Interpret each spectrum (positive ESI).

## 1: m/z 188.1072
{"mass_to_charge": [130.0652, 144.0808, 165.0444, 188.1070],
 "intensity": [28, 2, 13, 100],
 "ion": ["C9H8N+ loss of C3H6O", "C10H10N+ loss of C2H4O", "", "precursor"]}
ID: C12H14NO+; most likely C12H13NO as [M+H]+. No structure assigned. Estimated probability 0.91. Observed at 0.7 min.

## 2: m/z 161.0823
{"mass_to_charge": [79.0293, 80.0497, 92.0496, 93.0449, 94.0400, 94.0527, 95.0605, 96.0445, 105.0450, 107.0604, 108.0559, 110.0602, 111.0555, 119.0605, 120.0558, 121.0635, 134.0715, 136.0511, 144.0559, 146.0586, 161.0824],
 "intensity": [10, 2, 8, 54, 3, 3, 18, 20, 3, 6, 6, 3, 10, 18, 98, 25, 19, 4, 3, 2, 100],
 "ion": ["C4H3N2+ loss of C4H6N2", "", "C6H6N+ loss of C2H3N3", "C5H5N2+ loss of C3H4N2", "", "", "C5H7N2+ loss of C3H2N2", "", "", "C6H7N2+ loss of C2H2N2", "C5H6N3+ loss of C3H3N", "", "", "C7H7N2+ loss of CH2N2", "C6H6N3+ loss of C2H3N", "C6H7N3+•", "C7H8N3+ loss of HCN", "", "", "", "precursor"]}
ID: The ion is C8H9N4+. Estimated probability 1.00. Observed at 0.1 min.

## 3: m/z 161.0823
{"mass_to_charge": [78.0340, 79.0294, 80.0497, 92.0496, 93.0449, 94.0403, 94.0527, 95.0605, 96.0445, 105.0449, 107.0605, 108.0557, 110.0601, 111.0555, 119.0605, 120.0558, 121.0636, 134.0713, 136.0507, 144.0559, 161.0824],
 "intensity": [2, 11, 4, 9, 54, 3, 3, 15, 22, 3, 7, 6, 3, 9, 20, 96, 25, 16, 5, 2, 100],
 "ion": ["", "C4H3N2+ loss of C4H6N2", "", "C6H6N+ loss of C2H3N3", "C5H5N2+ loss of C3H4N2", "", "", "C5H7N2+ loss of C3H2N2", "", "", "C6H7N2+ loss of C2H2N2", "C5H6N3+ loss of C3H3N", "", "", "C7H7N2+ loss of CH2N2", "C6H6N3+ loss of C2H3N", "C6H7N3+•", "C7H8N3+ loss of HCN", "", "", "precursor"]}
ID: The ion is C8H9N4+. Estimated probability 1.00. Observed at 0.3 min.

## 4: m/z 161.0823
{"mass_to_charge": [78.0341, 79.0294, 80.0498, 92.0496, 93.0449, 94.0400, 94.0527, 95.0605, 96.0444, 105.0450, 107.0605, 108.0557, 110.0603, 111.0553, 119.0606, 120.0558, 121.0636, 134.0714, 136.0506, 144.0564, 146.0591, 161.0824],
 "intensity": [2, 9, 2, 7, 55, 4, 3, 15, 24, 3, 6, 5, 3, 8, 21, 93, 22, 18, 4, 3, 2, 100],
 "ion": ["", "C4H3N2+ loss of C4H6N2", "", "C6H6N+ loss of C2H3N3", "C5H5N2+ loss of C3H4N2", "C4H4N3+ loss of C4H5N", "", "C5H7N2+ loss of C3H2N2", "", "", "C6H7N2+ loss of C2H2N2", "C5H6N3+ loss of C3H3N", "", "", "C7H7N2+ loss of CH2N2", "C6H6N3+ loss of C2H3N", "C6H7N3+•", "C7H8N3+ loss of HCN", "", "", "", "precursor"]}
ID: The ion is C8H9N4+. Estimated probability 1.00. Observed at 0.2 min.

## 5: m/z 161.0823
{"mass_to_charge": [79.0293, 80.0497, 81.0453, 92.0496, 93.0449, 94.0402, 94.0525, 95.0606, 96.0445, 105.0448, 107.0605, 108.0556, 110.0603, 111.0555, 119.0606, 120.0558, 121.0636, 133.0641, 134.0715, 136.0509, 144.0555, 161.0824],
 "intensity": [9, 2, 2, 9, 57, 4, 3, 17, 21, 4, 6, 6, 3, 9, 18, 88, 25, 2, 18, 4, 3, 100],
 "ion": ["C4H3N2+ loss of C4H6N2", "", "", "C6H6N+ loss of C2H3N3", "C5H5N2+ loss of C3H4N2", "C4H4N3+ loss of C4H5N", "", "C5H7N2+ loss of C3H2N2", "", "C6H5N2+ loss of C2H4N2", "C6H7N2+ loss of C2H2N2", "C5H6N3+ loss of C3H3N", "", "", "C7H7N2+ loss of CH2N2", "C6H6N3+ loss of C2H3N", "C6H7N3+•", "", "C7H8N3+ loss of HCN", "", "", "precursor"]}
ID: The ion is C8H9N4+. Estimated probability 1.00. Observed at 0.0 min.

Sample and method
Source given for the study: environmental samples
Instrument: Q Exactive
Run details: material: aerosol filter extract
Title: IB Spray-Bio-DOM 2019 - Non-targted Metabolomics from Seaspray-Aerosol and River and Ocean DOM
